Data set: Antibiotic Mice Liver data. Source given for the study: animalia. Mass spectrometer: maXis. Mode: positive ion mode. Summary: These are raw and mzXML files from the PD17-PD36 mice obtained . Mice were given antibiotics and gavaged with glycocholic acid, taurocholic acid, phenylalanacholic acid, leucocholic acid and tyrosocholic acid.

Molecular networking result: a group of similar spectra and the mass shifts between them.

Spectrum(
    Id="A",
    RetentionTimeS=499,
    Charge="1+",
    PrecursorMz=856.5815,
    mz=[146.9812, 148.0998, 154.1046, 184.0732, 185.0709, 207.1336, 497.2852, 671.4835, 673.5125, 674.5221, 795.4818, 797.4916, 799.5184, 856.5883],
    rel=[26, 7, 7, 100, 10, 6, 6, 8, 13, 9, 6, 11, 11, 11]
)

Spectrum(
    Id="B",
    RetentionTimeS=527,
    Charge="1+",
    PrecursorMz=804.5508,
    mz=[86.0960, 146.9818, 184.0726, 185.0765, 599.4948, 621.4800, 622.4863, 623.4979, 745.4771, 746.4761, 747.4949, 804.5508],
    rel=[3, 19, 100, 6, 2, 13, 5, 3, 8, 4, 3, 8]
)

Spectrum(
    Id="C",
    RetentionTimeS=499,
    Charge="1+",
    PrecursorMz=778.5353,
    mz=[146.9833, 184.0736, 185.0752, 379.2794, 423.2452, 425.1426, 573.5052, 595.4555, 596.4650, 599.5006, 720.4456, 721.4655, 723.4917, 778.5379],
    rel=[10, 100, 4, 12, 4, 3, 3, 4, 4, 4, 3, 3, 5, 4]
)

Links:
B vs C: delta m/z 26.0156, +C2H2
A vs B: delta m/z 52.0307, +C4H4

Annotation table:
B: [M+H]+ of PC 38:7, C46H78NO8P. Estimated probability 0.94.
C: [M+H]+ of PC 36:6, C44H76NO8P. Estimated probability 0.94.
A: Ion C50H83NO8P+, likely [M+H]+ of C50H82NO8P; structure open. Class: Glycerophospholipids.
